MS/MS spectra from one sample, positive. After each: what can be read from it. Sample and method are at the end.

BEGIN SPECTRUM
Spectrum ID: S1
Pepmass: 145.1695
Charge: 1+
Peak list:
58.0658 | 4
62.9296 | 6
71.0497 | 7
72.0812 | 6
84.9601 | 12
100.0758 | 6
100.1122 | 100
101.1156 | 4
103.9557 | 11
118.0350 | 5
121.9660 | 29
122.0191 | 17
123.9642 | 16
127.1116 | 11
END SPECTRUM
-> Ion C8H21N2+, likely [M+H]+ of C8H20N2; structure open. Class: Organonitrogen compounds. Elutes at 2.7 min.
Assigned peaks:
  m/z 58.0658 C3H8N+
  m/z 72.0812 C4H10N+
  m/z 100.1122 C6H14N+
Ranked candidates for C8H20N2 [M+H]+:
  N,N'-diethylbutane-1,4-diamine, CCNCCCCNCC: 0.28
  other: 0.72

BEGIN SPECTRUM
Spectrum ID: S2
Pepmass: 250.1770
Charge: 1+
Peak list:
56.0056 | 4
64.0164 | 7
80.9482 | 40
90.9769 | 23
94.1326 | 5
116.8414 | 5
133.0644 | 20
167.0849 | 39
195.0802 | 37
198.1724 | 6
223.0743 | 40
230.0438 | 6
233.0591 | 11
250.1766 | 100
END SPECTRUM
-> No confident match or formula. Elutes at 5.3 min.

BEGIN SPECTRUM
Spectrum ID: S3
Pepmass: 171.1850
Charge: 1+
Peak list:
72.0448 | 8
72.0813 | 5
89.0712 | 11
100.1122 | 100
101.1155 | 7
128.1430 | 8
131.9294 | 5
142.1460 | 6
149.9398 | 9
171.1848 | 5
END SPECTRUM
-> Ion C10H23N2+, likely [M+H]+ of C10H22N2; structure open. Elutes at 5.1 min.
Assigned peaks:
  m/z 72.0813 C4H10N+
  m/z 100.1122 C6H14N+
  m/z 128.1430 C8H18N+
  m/z 171.1848 C10H23N2+ (precursor)

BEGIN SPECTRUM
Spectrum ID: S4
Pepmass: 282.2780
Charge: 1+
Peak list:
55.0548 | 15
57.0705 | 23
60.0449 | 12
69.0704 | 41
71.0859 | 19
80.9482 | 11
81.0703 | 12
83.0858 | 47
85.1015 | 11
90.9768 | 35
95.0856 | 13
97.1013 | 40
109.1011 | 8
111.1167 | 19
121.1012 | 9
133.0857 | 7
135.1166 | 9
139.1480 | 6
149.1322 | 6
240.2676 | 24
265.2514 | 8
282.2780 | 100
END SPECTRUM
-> Ion formula C18H36NO+; adduct and structure open. Elutes at 6.6 min.
Assigned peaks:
  m/z 55.0548 C4H7+
  m/z 57.0705 C4H9+
  m/z 60.0449 C2H6NO+
  m/z 69.0704 C5H9+
  m/z 71.0859 C5H11+
  m/z 81.0703 C6H9+
  m/z 83.0858 C6H11+
  m/z 85.1015 C6H13+
  m/z 95.0856 C7H11+
  m/z 97.1013 C7H13+
  m/z 109.1011 C8H13+
  m/z 111.1167 C8H15+
  m/z 121.1012 C9H13+
  m/z 135.1166 C10H15+
  m/z 139.1480 C10H19+
  m/z 149.1322 C11H17+
  m/z 240.2676 C16H34N+
  m/z 265.2514 C18H33O+
  m/z 282.2780 C18H36NO+ (precursor)

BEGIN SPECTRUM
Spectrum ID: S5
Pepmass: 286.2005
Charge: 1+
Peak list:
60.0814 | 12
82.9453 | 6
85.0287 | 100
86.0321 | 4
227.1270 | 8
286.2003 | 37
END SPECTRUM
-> Ion formula C15H28NO4+; adduct and structure open. Class: Fatty Acyls. Elutes at 3.3 min.
Assigned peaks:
  m/z 60.0814 C3H10N+
  m/z 85.0287 C4H5O2+
  m/z 227.1270 C12H19O4+
  m/z 286.2003 C15H28NO4+ (precursor)

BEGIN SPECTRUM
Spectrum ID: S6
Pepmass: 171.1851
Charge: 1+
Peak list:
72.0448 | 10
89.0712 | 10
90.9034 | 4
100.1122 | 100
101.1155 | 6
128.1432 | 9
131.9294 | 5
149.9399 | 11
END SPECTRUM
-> Ion C10H23N2+, likely [M+H]+ of C10H22N2; structure open. Elutes at 5.5 min.
Assigned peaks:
  m/z 100.1122 C6H14N+
  m/z 128.1432 C8H18N+

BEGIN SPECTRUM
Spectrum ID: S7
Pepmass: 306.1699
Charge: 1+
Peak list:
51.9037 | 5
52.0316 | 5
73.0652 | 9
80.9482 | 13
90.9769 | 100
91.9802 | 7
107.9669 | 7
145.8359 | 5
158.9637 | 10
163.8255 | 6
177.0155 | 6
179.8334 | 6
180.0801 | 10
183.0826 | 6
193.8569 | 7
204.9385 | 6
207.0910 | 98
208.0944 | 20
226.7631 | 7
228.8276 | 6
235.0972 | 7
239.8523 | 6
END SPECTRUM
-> Unassigned. Elutes at 4.5 min.

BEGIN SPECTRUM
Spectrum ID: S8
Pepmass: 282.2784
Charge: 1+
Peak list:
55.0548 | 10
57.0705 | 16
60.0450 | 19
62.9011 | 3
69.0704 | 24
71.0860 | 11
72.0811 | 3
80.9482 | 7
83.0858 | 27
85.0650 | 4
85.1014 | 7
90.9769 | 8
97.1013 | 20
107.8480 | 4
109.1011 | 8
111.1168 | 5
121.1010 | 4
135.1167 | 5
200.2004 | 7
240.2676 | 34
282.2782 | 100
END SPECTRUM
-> Ion formula C18H36NO+; adduct and structure open. Elutes at 5.2 min.
Assigned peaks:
  m/z 55.0548 C4H7+
  m/z 57.0705 C4H9+
  m/z 60.0450 C2H6NO+
  m/z 69.0704 C5H9+
  m/z 71.0860 C5H11+
  m/z 72.0811 C4H10N+
  m/z 83.0858 C6H11+
  m/z 85.0650 C5H9O+
  m/z 85.1014 C6H13+
  m/z 97.1013 C7H13+
  m/z 109.1011 C8H13+
  m/z 111.1168 C8H15+
  m/z 121.1010 C9H13+
  m/z 135.1167 C10H15+
  m/z 200.2004 C12H26NO+
  m/z 240.2676 C16H34N+
  m/z 282.2782 C18H36NO+ (precursor)
Ranked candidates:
  N-[(E)-hexadec-2-enyl]acetamide, CCCCCCCCCCCCCC=CCNC(C)=O as [M+H]+: 0.44
  N-[(2S,3R)-3-hydroxyhexadecan-2-yl]acetamide, CCCCCCCCCCCCCC(O)C(C)NC(C)=O as [M+H-H2O]+: 0.08
  other: 0.48

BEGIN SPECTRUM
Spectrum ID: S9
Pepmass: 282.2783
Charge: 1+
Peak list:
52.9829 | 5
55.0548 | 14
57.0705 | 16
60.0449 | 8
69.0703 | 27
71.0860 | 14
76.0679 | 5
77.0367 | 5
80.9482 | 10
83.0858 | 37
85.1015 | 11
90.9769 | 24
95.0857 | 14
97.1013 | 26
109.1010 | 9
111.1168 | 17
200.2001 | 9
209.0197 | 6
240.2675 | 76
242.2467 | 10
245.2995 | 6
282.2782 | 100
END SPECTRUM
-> Ion formula C18H36NO+; adduct and structure open. Elutes at 6.0 min.
Assigned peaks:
  m/z 55.0548 C4H7+
  m/z 57.0705 C4H9+
  m/z 60.0449 C2H6NO+
  m/z 69.0703 C5H9+
  m/z 71.0860 C5H11+
  m/z 83.0858 C6H11+
  m/z 85.1015 C6H13+
  m/z 95.0857 C7H11+
  m/z 97.1013 C7H13+
  m/z 109.1010 C8H13+
  m/z 111.1168 C8H15+
  m/z 200.2001 C12H26NO+
  m/z 240.2675 C16H34N+
  m/z 242.2467 C15H32NO+
  m/z 282.2782 C18H36NO+ (precursor)

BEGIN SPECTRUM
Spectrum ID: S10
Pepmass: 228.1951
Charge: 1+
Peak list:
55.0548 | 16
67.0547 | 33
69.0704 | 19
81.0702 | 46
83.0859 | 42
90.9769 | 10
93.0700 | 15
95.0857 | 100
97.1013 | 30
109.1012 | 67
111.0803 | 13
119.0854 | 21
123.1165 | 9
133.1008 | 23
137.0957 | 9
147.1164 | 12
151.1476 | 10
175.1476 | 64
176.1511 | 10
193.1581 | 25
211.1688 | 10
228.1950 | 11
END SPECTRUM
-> Ion formula C13H26NO2+; adduct and structure open. Class: Fatty Acyls. Elutes at 4.3 min.
Assigned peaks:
  m/z 55.0548 C4H7+
  m/z 67.0547 C5H7+
  m/z 69.0704 C5H9+
  m/z 81.0702 C6H9+
  m/z 83.0859 C6H11+
  m/z 93.0700 C7H9+
  m/z 95.0857 C7H11+
  m/z 97.1013 C7H13+
  m/z 109.1012 C8H13+
  m/z 111.0803 C7H11O+
  m/z 119.0854 C9H11+
  m/z 123.1165 C9H15+
  m/z 133.1008 C10H13+
  m/z 147.1164 C11H15+
  m/z 151.1476 C11H19+
  m/z 175.1476 C13H19+
  m/z 193.1581 C13H21O+
  m/z 211.1688 C13H23O2+
  m/z 228.1950 C13H26NO2+ (precursor)

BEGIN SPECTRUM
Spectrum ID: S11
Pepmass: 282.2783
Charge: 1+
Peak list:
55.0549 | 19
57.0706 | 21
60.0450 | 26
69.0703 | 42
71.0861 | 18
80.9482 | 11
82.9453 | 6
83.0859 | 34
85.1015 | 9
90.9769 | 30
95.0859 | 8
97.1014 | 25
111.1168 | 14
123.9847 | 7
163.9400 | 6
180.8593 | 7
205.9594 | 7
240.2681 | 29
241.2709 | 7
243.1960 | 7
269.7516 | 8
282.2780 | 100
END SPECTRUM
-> Ion formula C18H36NO+; adduct and structure open. Elutes at 6.5 min.
Assigned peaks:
  m/z 55.0549 C4H7+
  m/z 57.0706 C4H9+
  m/z 60.0450 C2H6NO+
  m/z 69.0703 C5H9+
  m/z 71.0861 C5H11+
  m/z 83.0859 C6H11+
  m/z 85.1015 C6H13+
  m/z 95.0859 C7H11+
  m/z 97.1014 C7H13+
  m/z 111.1168 C8H15+
  m/z 240.2681 C16H34N+
  m/z 282.2780 C18H36NO+ (precursor)
Ranked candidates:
  N-[(E)-hexadec-2-enyl]acetamide, CCCCCCCCCCCCCC=CCNC(C)=O as [M+H]+: 0.44
  N-[(2S,3R)-3-hydroxyhexadecan-2-yl]acetamide, CCCCCCCCCCCCCC(O)C(C)NC(C)=O as [M+H-H2O]+: 0.08
  other: 0.48

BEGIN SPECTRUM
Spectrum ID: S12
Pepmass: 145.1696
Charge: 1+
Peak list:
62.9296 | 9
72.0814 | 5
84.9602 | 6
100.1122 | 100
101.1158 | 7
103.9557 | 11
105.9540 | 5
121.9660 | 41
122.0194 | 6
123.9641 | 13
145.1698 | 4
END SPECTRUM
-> Ion C8H21N2+, likely [M+H]+ of C8H20N2; structure open. Class: Organonitrogen compounds. Elutes at 3.3 min.
Assigned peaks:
  m/z 72.0814 C4H10N+
  m/z 100.1122 C6H14N+
  m/z 145.1698 C8H21N2+ (precursor)
Ranked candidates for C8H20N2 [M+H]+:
  N,N'-diethylbutane-1,4-diamine, CCNCCCCNCC: 0.28
  other: 0.72

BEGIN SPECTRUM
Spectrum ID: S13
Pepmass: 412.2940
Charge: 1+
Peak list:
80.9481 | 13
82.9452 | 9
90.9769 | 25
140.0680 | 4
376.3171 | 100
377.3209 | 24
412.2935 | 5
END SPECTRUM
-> Not annotated. Elutes at 6.5 min.

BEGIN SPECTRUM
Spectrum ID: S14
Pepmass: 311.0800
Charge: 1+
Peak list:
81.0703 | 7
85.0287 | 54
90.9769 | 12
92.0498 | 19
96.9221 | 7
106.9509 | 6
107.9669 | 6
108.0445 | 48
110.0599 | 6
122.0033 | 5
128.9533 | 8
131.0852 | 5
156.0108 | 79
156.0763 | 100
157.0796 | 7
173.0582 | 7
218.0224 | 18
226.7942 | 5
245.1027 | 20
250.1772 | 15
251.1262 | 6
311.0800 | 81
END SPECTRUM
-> [M+H]+ of C12H14N4O4S. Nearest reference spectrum Sulfadimethoxine, O=S(=O)(Nc1cc(OC)nc(OC)n1)c1ccc(N)cc1; the fit is partial, so an isomer is as likely. Alternative with the same formula: Sulfadoxine (COc1ncnc(NS(=O)(=O)c2ccc(N)cc2)c1OC). Class: Benzenoids > Benzene and substituted derivatives. Elutes at 3.3 min.
Assigned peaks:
  m/z 92.0498 C6H6N+
  m/z 108.0445 C6H6NO+
  m/z 110.0599 C6H8NO+
  m/z 156.0108 C6H6NO2S+
  m/z 156.0763 C6H10N3O2+
  m/z 218.0224 C6H8N3O4S+
  m/z 245.1027 C12H13N4O2+
  m/z 311.0800 C12H15N4O4S+ (precursor)

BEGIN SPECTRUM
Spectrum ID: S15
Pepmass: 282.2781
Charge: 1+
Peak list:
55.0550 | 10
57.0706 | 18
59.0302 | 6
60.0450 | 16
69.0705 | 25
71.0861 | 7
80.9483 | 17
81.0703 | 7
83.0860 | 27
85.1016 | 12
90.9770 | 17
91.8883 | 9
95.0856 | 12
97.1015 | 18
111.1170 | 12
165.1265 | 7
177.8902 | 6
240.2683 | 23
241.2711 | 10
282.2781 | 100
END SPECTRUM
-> Ion formula C18H36NO+; adduct and structure open. Elutes at 5.6 min.
Assigned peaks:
  m/z 55.0550 C4H7+
  m/z 57.0706 C4H9+
  m/z 60.0450 C2H6NO+
  m/z 69.0705 C5H9+
  m/z 71.0861 C5H11+
  m/z 81.0703 C6H9+
  m/z 83.0860 C6H11+
  m/z 85.1016 C6H13+
  m/z 95.0856 C7H11+
  m/z 97.1015 C7H13+
  m/z 111.1170 C8H15+
  m/z 240.2683 C16H34N+
  m/z 282.2781 C18H36NO+ (precursor)
Ranked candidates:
  N-[(E)-hexadec-2-enyl]acetamide, CCCCCCCCCCCCCC=CCNC(C)=O as [M+H]+: 0.44
  N-[(2S,3R)-3-hydroxyhexadecan-2-yl]acetamide, CCCCCCCCCCCCCC(O)C(C)NC(C)=O as [M+H-H2O]+: 0.08
  other: 0.48

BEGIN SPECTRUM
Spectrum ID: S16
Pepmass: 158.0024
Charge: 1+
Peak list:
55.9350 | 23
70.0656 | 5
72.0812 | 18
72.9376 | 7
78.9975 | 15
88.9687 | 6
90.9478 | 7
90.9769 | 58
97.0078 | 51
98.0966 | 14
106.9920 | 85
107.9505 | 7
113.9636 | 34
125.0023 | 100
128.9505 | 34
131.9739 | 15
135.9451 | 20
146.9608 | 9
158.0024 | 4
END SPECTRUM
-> No confident match or formula. Elutes at 3.4 min.

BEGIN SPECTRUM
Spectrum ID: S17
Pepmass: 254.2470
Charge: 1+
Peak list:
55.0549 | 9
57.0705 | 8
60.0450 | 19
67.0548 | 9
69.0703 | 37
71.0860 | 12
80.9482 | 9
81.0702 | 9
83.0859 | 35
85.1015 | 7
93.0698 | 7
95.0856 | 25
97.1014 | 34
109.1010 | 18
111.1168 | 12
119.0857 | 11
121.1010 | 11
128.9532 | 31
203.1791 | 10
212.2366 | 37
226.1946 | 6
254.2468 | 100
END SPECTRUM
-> Ion formula C16H32NO+; adduct and structure open. Elutes at 4.8 min.
Assigned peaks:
  m/z 55.0549 C4H7+
  m/z 57.0705 C4H9+
  m/z 60.0450 C2H6NO+
  m/z 67.0548 C5H7+
  m/z 69.0703 C5H9+
  m/z 71.0860 C5H11+
  m/z 81.0702 C6H9+
  m/z 83.0859 C6H11+
  m/z 85.1015 C6H13+
  m/z 93.0698 C7H9+
  m/z 95.0856 C7H11+
  m/z 97.1014 C7H13+
  m/z 109.1010 C8H13+
  m/z 111.1168 C8H15+
  m/z 119.0857 C9H11+
  m/z 121.1010 C9H13+
  m/z 212.2366 C14H30N+
  m/z 254.2468 C16H32NO+ (precursor)
Ranked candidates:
  N-[(Z)-tetradec-9-enyl]acetamide, CCCCC=CCCCCCCCCNC(C)=O as [M+H]+: 0.12
  N-(3-hydroxytetradecan-2-yl)acetamide, CCCCCCCCCCCC(O)C(C)NC(C)=O as [M+H-H2O]+: 0.07
  other: 0.81

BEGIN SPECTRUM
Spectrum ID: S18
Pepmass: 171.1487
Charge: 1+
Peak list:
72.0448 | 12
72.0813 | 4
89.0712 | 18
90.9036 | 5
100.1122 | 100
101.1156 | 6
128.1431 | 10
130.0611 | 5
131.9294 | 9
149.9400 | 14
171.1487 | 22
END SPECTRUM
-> Ion C9H19N2O+, likely [M+H]+ of C9H18N2O; structure open. Elutes at 6.3 min.
Assigned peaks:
  m/z 72.0448 C3H6NO+
  m/z 72.0813 C4H10N+
  m/z 89.0712 C3H9N2O+
  m/z 100.1122 C6H14N+
  m/z 128.1431 C8H18N+
  m/z 171.1487 C9H19N2O+ (precursor)
Ranked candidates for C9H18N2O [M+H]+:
  2-amino-N-cyclohexylpropanamide, CC(N)C(=O)NC1CCCCC1: 0.21
  other: 0.79

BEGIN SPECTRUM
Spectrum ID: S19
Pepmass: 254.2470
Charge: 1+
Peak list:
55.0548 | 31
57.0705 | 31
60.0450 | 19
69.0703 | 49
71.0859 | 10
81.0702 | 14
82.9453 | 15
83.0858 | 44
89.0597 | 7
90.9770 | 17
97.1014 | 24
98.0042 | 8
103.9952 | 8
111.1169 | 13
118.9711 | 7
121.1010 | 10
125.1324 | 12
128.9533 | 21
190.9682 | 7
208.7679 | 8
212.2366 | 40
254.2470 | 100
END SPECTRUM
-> Ion formula C16H32NO+; adduct and structure open. Elutes at 5.9 min.
Assigned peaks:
  m/z 55.0548 C4H7+
  m/z 57.0705 C4H9+
  m/z 60.0450 C2H6NO+
  m/z 69.0703 C5H9+
  m/z 71.0859 C5H11+
  m/z 81.0702 C6H9+
  m/z 83.0858 C6H11+
  m/z 97.1014 C7H13+
  m/z 111.1169 C8H15+
  m/z 121.1010 C9H13+
  m/z 125.1324 C9H17+
  m/z 212.2366 C14H30N+
  m/z 254.2470 C16H32NO+ (precursor)
Ranked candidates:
  N-[(Z)-tetradec-9-enyl]acetamide, CCCCC=CCCCCCCCCNC(C)=O as [M+H]+: 0.12
  N-(3-hydroxytetradecan-2-yl)acetamide, CCCCCCCCCCCC(O)C(C)NC(C)=O as [M+H-H2O]+: 0.07
  other: 0.81

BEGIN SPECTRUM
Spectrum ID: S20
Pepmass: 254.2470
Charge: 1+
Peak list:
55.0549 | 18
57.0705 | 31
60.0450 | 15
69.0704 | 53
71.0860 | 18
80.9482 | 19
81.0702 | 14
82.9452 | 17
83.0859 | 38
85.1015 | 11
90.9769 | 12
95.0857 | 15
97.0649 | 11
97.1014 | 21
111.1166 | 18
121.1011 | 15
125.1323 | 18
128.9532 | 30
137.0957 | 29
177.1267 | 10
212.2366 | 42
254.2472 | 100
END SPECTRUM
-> Ion formula C16H32NO+; adduct and structure open. Elutes at 4.4 min.
Assigned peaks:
  m/z 55.0549 C4H7+
  m/z 57.0705 C4H9+
  m/z 60.0450 C2H6NO+
  m/z 69.0704 C5H9+
  m/z 71.0860 C5H11+
  m/z 81.0702 C6H9+
  m/z 83.0859 C6H11+
  m/z 85.1015 C6H13+
  m/z 95.0857 C7H11+
  m/z 97.0649 C6H9O+
  m/z 97.1014 C7H13+
  m/z 111.1166 C8H15+
  m/z 121.1011 C9H13+
  m/z 125.1323 C9H17+
  m/z 137.0957 C9H13O+
  m/z 212.2366 C14H30N+
  m/z 254.2472 C16H32NO+ (precursor)
Ranked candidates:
  N-[(Z)-tetradec-9-enyl]acetamide, CCCCC=CCCCCCCCCNC(C)=O as [M+H]+: 0.12
  N-(3-hydroxytetradecan-2-yl)acetamide, CCCCCCCCCCCC(O)C(C)NC(C)=O as [M+H-H2O]+: 0.07
  other: 0.81

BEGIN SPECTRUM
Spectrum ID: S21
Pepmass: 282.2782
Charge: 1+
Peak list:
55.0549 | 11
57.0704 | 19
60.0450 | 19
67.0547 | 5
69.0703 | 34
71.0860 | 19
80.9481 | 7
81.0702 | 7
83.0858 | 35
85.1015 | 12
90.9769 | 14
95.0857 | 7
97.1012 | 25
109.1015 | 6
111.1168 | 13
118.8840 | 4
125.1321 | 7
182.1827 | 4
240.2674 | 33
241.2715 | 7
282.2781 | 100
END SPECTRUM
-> Ion formula C18H36NO+; adduct and structure open. May be an in-source fragment. Elutes at 5.0 min.
Assigned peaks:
  m/z 55.0549 C4H7+
  m/z 57.0704 C4H9+
  m/z 60.0450 C2H6NO+
  m/z 67.0547 C5H7+
  m/z 69.0703 C5H9+
  m/z 71.0860 C5H11+
  m/z 81.0702 C6H9+
  m/z 83.0858 C6H11+
  m/z 85.1015 C6H13+
  m/z 95.0857 C7H11+
  m/z 97.1012 C7H13+
  m/z 109.1015 C8H13+
  m/z 111.1168 C8H15+
  m/z 125.1321 C9H17+
  m/z 240.2674 C16H34N+
  m/z 282.2781 C18H36NO+ (precursor)

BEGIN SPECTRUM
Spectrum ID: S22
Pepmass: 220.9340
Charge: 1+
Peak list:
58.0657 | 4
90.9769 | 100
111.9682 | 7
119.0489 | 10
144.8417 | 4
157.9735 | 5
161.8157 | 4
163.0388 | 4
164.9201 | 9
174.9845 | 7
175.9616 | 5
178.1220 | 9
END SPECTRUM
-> Unassigned. Elutes at 4.0 min.

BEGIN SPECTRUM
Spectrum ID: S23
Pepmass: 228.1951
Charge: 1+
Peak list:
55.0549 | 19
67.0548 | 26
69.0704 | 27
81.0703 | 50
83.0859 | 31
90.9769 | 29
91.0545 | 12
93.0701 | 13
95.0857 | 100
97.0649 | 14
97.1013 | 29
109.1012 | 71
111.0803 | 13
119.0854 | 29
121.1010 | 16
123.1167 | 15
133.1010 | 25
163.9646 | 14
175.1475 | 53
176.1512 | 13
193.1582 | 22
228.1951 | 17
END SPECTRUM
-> Ion formula C13H26NO2+; adduct and structure open. Class: Fatty Acyls. Elutes at 3.9 min.
Assigned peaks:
  m/z 55.0549 C4H7+
  m/z 67.0548 C5H7+
  m/z 69.0704 C5H9+
  m/z 81.0703 C6H9+
  m/z 83.0859 C6H11+
  m/z 91.0545 C7H7+
  m/z 93.0701 C7H9+
  m/z 95.0857 C7H11+
  m/z 97.0649 C6H9O+
  m/z 97.1013 C7H13+
  m/z 109.1012 C8H13+
  m/z 111.0803 C7H11O+
  m/z 119.0854 C9H11+
  m/z 121.1010 C9H13+
  m/z 123.1167 C9H15+
  m/z 133.1010 C10H13+
  m/z 175.1475 C13H19+
  m/z 193.1582 C13H21O+
  m/z 228.1951 C13H26NO2+ (precursor)

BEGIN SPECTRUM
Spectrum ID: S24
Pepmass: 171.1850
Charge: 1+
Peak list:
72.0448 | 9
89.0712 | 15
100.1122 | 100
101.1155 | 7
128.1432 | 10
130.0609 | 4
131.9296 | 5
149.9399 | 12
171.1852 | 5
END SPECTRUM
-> Ion C10H23N2+, likely [M+H]+ of C10H22N2; structure open. Elutes at 5.9 min.
Assigned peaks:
  m/z 100.1122 C6H14N+
  m/z 128.1432 C8H18N+
  m/z 171.1852 C10H23N2+ (precursor)

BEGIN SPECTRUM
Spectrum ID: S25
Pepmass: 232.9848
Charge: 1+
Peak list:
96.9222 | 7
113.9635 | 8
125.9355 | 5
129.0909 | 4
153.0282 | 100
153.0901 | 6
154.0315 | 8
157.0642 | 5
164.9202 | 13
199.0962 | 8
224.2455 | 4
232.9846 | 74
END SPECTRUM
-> No annotation. Elutes at 2.2 min.

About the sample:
Species: Homo sapiens
Acquired on: Q Exactive
Study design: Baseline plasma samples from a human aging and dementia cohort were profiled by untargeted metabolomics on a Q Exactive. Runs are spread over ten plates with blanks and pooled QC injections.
Sample: material: blood plasma
Study: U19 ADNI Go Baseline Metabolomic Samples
